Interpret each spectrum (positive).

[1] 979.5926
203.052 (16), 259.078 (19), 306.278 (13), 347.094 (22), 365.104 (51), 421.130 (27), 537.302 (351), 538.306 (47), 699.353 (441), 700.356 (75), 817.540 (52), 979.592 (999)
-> No annotation. RT 9.0 min.

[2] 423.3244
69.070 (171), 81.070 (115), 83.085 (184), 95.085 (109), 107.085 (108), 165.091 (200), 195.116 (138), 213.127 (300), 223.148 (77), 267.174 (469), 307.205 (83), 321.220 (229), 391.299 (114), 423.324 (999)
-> Ion formula probably C29H43O2+. RT 9.0 min.
Peak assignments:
69.070: C5H9+
81.070: C6H9+
83.085: C6H11+
95.085: C7H11+
107.085: C8H11+
165.091: C10H13O2+
195.116: C15H15+
213.127: C15H17O+
223.148: C17H19+
267.174: C19H23O+
307.205: C22H27O+
321.220: C23H29O+
391.299: C28H39O+
423.324: C29H43O2+ precursor

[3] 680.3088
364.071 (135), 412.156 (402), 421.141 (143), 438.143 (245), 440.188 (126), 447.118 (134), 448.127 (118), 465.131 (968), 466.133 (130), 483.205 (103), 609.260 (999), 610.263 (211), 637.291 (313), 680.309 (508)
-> No annotation. RT 9.0 min.

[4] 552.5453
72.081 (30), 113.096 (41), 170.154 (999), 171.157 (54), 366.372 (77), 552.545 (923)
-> Likely formula C34H69N3O2 ([M+H]+, ion C34H70N3O2+). RT 9.1 min.
Candidates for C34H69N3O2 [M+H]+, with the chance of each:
CCCCCCCCCCCCCCCCCCCC(=O)NCCCCNCCCNC(=O)CCCCCC (in silico) 12%
none of these 88%
Peak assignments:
113.096: C7H13O+
170.154: C10H20NO+
366.372: C24H48NO+
552.545: C34H70N3O2+ precursor

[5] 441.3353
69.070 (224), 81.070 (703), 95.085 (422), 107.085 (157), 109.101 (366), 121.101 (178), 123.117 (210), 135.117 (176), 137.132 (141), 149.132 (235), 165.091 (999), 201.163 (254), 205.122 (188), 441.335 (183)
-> Likely formula C29H44O3 ([M+H]+, ion C29H45O3+). Class: Prenol lipids. RT 9.1 min.
Candidates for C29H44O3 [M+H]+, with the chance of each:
Vatiquinone, CC(C)=CCCC(C)=CCCC(C)=CCCC(C)(O)CCC1=C(C)C(=O)C(C)=C(C)C1=O 41%
13'-hydroxy-alpha-tocotrienol, CC(=CCCC(C)=CCCC(C)=CCCC1(C)CCc2c(C)c(O)c(C)c(C)c2O1)CO 13%
CC(C)=CCCC(C)=CCCC(C)=CCCC1(C)CCc2c(CO)c(O)c(C)c(C)c2O1 6%
none of these 40%
Peak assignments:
69.070: C5H9+
81.070: C6H9+
95.085: C7H11+
107.085: C8H11+
109.101: C8H13+
121.101: C9H13+
123.117: C9H15+
135.117: C10H15+
137.132: C10H17+
149.132: C11H17+
165.091: C10H13O2+
201.163: C15H21+
205.122: C13H17O2+
441.335: C29H45O3+ precursor

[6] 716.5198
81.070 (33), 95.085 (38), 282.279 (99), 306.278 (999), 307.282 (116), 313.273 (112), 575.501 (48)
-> The ion is C39H75NO8P+. Class: Glycerophospholipids. RT 9.1 min.
Peak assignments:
282.279: C18H36NO+
306.278: C20H36NO+
313.273: C19H37O3+
575.501: C37H67O4+

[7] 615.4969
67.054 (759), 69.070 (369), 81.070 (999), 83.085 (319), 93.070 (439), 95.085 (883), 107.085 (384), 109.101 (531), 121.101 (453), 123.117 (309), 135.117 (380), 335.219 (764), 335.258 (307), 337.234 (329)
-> Likely formula C39H66O5 ([M+H]+, ion C39H67O5+). Class: Glycerolipids. RT 9.2 min.
Peak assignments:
67.054: C5H7+
69.070: C5H9+
81.070: C6H9+
83.085: C6H11+
93.070: C7H9+
95.085: C7H11+
107.085: C8H11+
109.101: C8H13+
121.101: C9H13+
123.117: C9H15+
135.117: C10H15+
335.258: C21H35O3+

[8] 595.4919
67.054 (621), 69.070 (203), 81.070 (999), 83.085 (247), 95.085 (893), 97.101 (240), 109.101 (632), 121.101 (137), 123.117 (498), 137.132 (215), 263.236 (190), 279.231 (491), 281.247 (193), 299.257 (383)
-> Ion formula probably C36H67O6+. RT 9.2 min.
Peak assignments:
67.054: C5H7+
69.070: C5H9+
81.070: C6H9+
83.085: C6H11+
95.085: C7H11+
97.101: C7H13+
109.101: C8H13+
121.101: C9H13+
123.117: C9H15+
137.132: C10H17+
263.236: C18H31O+
279.231: C18H31O2+
281.247: C18H33O2+
299.257: C18H35O3+

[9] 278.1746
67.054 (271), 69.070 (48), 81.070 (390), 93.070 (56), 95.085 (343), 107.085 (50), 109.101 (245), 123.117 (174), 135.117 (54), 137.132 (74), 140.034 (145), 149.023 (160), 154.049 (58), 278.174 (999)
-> Likely formula C16H23NO3 ([M+H]+, ion C16H24NO3+). RT 9.2 min.
Candidates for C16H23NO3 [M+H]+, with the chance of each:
Cordypyridone B, C=CC1(C)CC(C)CC(C)C1c1c(O)ccn(O)c1=O 18%
CC1CC(C)C2c3c(ccn(O)c3=O)OC(C)C2(C)C1 8%
Asperpyridone A, COn1ccc2c(c1=O)C1C(C)CC(C)CC1C(C)O2 4%
Hypocrellutin A, CC1CC(C)C2c3c(ccn(O)c3=O)OC(C)(C1)C2C 4%
Methyl pyridoxatin, C=CC1CC(C)CC(C)C1c1c(O)ccn(OC)c1=O 3%
none of these 63%
Peak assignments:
67.054: C5H7+
69.070: C5H9+
81.070: C6H9+
93.070: C7H9+
95.085: C7H11+
107.085: C8H11+
109.101: C8H13+
123.117: C9H15+
135.117: C10H15+
137.132: C10H17+
140.034: C6H6NO3+
149.023: C8H5O3+
154.049: C7H8NO3+
278.174: C16H24NO3+ precursor

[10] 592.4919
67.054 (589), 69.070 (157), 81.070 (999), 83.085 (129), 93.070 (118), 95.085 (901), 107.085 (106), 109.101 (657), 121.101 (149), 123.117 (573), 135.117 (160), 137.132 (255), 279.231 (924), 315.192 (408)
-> Likely formula C36H62O5 ([M+NH4]+, ion C36H66NO5+). RT 9.3 min.
Peak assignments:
67.054: C5H7+
69.070: C5H9+
81.070: C6H9+
83.085: C6H11+
93.070: C7H9+
95.085: C7H11+
107.085: C8H11+
109.101: C8H13+
121.101: C9H13+
123.117: C9H15+
135.117: C10H15+
137.132: C10H17+
279.231: C18H31O2+

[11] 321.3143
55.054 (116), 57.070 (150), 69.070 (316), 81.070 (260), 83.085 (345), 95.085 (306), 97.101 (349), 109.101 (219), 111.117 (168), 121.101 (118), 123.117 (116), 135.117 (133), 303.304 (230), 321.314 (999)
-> The ion is C22H41O+. Class: Fatty Acyls. RT 9.3 min.
Peak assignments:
55.054: C4H7+
57.070: C4H9+
69.070: C5H9+
81.070: C6H9+
83.085: C6H11+
95.085: C7H11+
97.101: C7H13+
109.101: C8H13+
111.117: C8H15+
121.101: C9H13+
123.117: C9H15+
135.117: C10H15+
303.304: C22H39+
321.314: C22H41O+ precursor

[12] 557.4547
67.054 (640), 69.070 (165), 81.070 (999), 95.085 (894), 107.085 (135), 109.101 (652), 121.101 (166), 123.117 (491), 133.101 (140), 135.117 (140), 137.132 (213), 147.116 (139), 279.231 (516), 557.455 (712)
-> The ion is C36H61O4+. Class: Fatty Acyls. RT 9.3 min.
Peak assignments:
67.054: C5H7+
69.070: C5H9+
81.070: C6H9+
95.085: C7H11+
107.085: C8H11+
109.101: C8H13+
121.101: C9H13+
123.117: C9H15+
133.101: C10H13+
135.117: C10H15+
137.132: C10H17+
147.116: C11H15+
279.231: C18H31O2+
557.455: C36H61O4+ precursor

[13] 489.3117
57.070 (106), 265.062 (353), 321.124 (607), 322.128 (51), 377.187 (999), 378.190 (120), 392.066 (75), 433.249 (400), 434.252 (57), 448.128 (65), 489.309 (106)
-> Likely formula C29H45O4P ([M+H]+, ion C29H46O4P+). Class: Organic phosphoric acids and derivatives. RT 9.4 min.
Candidates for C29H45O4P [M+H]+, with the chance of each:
bis(2,4-ditert-butylphenyl) methyl phosphate, COP(=O)(Oc1ccc(C(C)(C)C)cc1C(C)(C)C)Oc1ccc(C(C)(C)C)cc1C(C)(C)C 30%
Cc1cc(C(C)(C)C)c(OP(=O)(O)Oc2ccc(C(C)(C)C)cc2C(C)(C)C)c(C(C)(C)C)c1 (in silico) 8%
none of these 62%
Peak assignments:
57.070: C4H9+
265.062: C13H14O4P+
321.124: C17H22O4P+
377.187: C21H30O4P+
433.249: C25H38O4P+
489.309: C29H46O4P+ precursor

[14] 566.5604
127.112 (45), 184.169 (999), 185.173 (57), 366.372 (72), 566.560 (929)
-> Likely formula C35H71N3O2 ([M+H]+, ion C35H72N3O2+). Class: Fatty Acyls. RT 9.4 min.
Candidates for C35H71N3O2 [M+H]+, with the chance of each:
CCCCCCCCCCCCCCCCCCCC(=O)NCCCCNCCCNC(=O)CCCCCCC (in silico) 14%
none of these 86%
Peak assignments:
127.112: C8H15O+
184.169: C11H22NO+
366.372: C24H48NO+
566.560: C35H72N3O2+ precursor

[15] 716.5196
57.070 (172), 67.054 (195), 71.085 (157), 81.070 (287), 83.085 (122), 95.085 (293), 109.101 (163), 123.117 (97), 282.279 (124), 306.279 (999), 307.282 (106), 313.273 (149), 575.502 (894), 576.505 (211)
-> phosphatidylethanolamine; PE 34:2; C39H74NO8P; [M+H]+. RT 9.5 min.
Peak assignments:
57.070: C4H9+
67.054: C5H7+
71.085: C5H11+
81.070: C6H9+
83.085: C6H11+
95.085: C7H11+
109.101: C8H13+
123.117: C9H15+
282.279: C18H36NO+
306.279: C20H36NO+
313.273: C19H37O3+
575.502: C37H67O4+

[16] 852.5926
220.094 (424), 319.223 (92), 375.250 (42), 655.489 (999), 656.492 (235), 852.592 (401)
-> Unassigned. RT 9.5 min.

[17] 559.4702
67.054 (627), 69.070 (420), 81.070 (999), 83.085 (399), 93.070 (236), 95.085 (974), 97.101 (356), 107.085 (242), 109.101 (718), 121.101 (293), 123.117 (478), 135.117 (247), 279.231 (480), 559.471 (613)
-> Ion formula probably C36H63O4+. RT 9.5 min.
Peak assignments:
67.054: C5H7+
69.070: C5H9+
81.070: C6H9+
83.085: C6H11+
93.070: C7H9+
95.085: C7H11+
97.101: C7H13+
107.085: C8H11+
109.101: C8H13+
121.101: C9H13+
123.117: C9H15+
135.117: C10H15+
279.231: C18H31O2+
559.471: C36H63O4+ precursor

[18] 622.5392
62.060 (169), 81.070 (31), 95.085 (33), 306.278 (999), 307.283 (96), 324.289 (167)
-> The ion is C38H72NO5+. Class: Fatty Acyls. RT 9.6 min.
Peak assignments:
62.060: C2H8NO+
306.278: C20H36NO+
324.289: C20H38NO2+

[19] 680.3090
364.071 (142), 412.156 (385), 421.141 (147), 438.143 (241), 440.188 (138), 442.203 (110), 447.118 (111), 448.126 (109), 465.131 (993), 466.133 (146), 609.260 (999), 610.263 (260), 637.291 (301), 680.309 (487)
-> No annotation. RT 9.6 min.

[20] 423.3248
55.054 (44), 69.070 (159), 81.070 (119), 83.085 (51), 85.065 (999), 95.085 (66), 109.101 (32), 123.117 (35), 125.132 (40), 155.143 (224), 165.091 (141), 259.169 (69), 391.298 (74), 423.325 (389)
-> Ion formula probably C29H43O2+. RT 9.6 min.
Peak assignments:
55.054: C4H7+
69.070: C5H9+
81.070: C6H9+
83.085: C6H11+
85.065: C5H9O+
95.085: C7H11+
155.143: C10H19O+
165.091: C10H13O2+
259.169: C17H23O2+
391.298: C28H39O+
423.325: C29H43O2+ precursor

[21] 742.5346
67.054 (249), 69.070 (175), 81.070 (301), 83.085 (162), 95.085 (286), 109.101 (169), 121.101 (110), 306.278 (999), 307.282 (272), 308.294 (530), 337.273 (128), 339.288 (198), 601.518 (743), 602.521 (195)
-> Fragments are those of a phosphatidylethanolamine. Mass fits PE 36:3, C41H76NO8P, as [M+H]+. RT 9.6 min.
Peak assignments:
67.054: C5H7+
69.070: C5H9+
81.070: C6H9+
83.085: C6H11+
95.085: C7H11+
109.101: C8H13+
121.101: C9H13+
306.278: C20H36NO+
308.294: C20H38NO+
337.273: C21H37O3+
339.288: C21H39O3+
601.518: C39H69O4+

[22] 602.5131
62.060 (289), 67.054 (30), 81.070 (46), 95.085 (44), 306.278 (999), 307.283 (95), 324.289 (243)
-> Ion formula probably C38H68NO4+. RT 9.6 min.
Peak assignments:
62.060: C2H8NO+
81.070: C6H9+
95.085: C7H11+
306.278: C20H36NO+
324.289: C20H38NO2+

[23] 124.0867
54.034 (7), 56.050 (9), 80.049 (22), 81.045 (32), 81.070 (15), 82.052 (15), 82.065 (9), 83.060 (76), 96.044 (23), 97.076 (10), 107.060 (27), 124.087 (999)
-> The ion is C6H10N3+. Class: Diazines. RT 9.6 min.
Peak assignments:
54.034: C3H4N+
56.050: C3H6N+
80.049: C5H6N+
81.045: C4H5N2+
82.065: C5H8N+
83.060: C4H7N2+
97.076: C5H9N2+
107.060: C6H7N2+
124.087: C6H10N3+ precursor

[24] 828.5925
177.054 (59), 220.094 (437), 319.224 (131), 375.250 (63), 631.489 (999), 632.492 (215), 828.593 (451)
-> Unknown. RT 9.6 min.

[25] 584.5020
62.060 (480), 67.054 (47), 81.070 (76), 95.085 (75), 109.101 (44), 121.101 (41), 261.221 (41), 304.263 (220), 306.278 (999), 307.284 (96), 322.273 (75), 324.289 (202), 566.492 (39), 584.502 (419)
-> Likely formula C38H65NO3 ([M+H]+, ion C38H66NO3+). RT 9.7 min.
Candidates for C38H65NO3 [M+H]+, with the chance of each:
CCC=CCC=CCC=CCCCCCCCC(=O)OCCNC(=O)CCCCCCCC=CCC=CCCCCC (in silico) 10%
CCC=CCC=CCC=CCCCCCCCC(=O)N(CCO)C(=O)CCCCCCCC=CCC=CCCCCC (in silico) 5%
none of these 85%
Peak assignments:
62.060: C2H8NO+
67.054: C5H7+
81.070: C6H9+
95.085: C7H11+
109.101: C8H13+
121.101: C9H13+
261.221: C18H29O+
304.263: C20H34NO+
306.278: C20H36NO+
322.273: C20H36NO2+
324.289: C20H38NO2+
584.502: C38H66NO3+ precursor

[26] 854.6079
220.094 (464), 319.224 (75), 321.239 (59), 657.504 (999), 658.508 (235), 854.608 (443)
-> Not annotated. RT 9.7 min.

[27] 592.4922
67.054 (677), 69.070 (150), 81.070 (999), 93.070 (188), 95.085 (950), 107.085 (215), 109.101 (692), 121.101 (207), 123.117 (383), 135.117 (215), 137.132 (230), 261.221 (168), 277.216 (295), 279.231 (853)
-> Likely formula C36H62O5 ([M+NH4]+, ion C36H66NO5+). RT 9.8 min.
Peak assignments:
67.054: C5H7+
69.070: C5H9+
81.070: C6H9+
93.070: C7H9+
95.085: C7H11+
107.085: C8H11+
109.101: C8H13+
121.101: C9H13+
123.117: C9H15+
135.117: C10H15+
137.132: C10H17+
261.221: C18H29O+
277.216: C18H29O2+
279.231: C18H31O2+

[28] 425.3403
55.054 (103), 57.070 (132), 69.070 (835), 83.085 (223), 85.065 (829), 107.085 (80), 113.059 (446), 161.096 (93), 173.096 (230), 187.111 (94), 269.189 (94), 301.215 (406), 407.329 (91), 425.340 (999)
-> Likely formula C29H44O2 ([M+H]+, ion C29H45O2+). Class: Steroids and steroid derivatives. RT 9.8 min.
Peak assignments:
55.054: C4H7+
57.070: C4H9+
69.070: C5H9+
83.085: C6H11+
85.065: C5H9O+
107.085: C8H11+
113.059: C6H9O2+
161.096: C11H13O+
173.096: C12H13O+
187.111: C13H15O+
269.189: C19H25O+
301.215: C20H29O2+
407.329: C29H43O+
425.340: C29H45O2+ precursor

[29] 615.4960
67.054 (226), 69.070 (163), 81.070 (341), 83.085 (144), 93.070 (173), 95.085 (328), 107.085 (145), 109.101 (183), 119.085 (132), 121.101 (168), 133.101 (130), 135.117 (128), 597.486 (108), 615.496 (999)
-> The ion is C39H67O5+. RT 9.8 min.
Peak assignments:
67.054: C5H7+
69.070: C5H9+
81.070: C6H9+
83.085: C6H11+
93.070: C7H9+
95.085: C7H11+
107.085: C8H11+
109.101: C8H13+
119.085: C9H11+
121.101: C9H13+
133.101: C10H13+
135.117: C10H15+
597.486: C39H65O4+
615.496: C39H67O5+ precursor

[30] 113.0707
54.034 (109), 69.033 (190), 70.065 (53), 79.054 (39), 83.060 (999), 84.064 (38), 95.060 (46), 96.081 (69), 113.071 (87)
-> The ion is C5H9N2O+. RT 9.9 min.
Candidates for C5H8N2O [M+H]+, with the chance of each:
2H-pyrimidin-1-ylmethanol, OCN1C=CC=NC1 24%
N#CCCN1COC1 (in silico) 3%
none of these 73%
Peak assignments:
54.034: C3H4N+
69.033: C4H5O+
70.065: C4H8N+
83.060: C4H7N2+
95.060: C5H7N2+
113.071: C5H9N2O+ precursor

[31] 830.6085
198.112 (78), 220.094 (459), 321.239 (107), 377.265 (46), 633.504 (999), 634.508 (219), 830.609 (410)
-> No confident match or formula. RT 9.9 min.

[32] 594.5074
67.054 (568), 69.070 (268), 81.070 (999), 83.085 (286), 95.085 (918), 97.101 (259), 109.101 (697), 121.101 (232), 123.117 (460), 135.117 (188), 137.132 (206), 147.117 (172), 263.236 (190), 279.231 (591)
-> Ion formula probably C36H68NO5+. RT 10.0 min.
Peak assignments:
67.054: C5H7+
69.070: C5H9+
81.070: C6H9+
83.085: C6H11+
95.085: C7H11+
97.101: C7H13+
109.101: C8H13+
121.101: C9H13+
123.117: C9H15+
135.117: C10H15+
137.132: C10H17+
147.117: C11H15+
263.236: C18H31O+
279.231: C18H31O2+

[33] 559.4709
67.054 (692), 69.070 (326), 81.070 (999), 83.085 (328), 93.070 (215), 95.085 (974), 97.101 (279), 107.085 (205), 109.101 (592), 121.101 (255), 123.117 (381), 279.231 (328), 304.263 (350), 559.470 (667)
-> Ion formula probably C36H63O4+. RT 10.0 min.
Peak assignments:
67.054: C5H7+
69.070: C5H9+
81.070: C6H9+
83.085: C6H11+
93.070: C7H9+
95.085: C7H11+
97.101: C7H13+
107.085: C8H11+
109.101: C8H13+
121.101: C9H13+
123.117: C9H15+
279.231: C18H31O2+
559.470: C36H63O4+ precursor

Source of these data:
Species: Alternaria
Instrument: Q Exactive
Preparation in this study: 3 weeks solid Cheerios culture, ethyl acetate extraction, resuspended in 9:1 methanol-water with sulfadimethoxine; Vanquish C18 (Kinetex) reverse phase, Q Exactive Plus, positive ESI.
Extract: ethyl acetate
Method: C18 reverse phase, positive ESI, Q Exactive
Time: 3 weeks
Material: fungal culture extract
Dataset: Chemical and Genetic Fungal Diversity
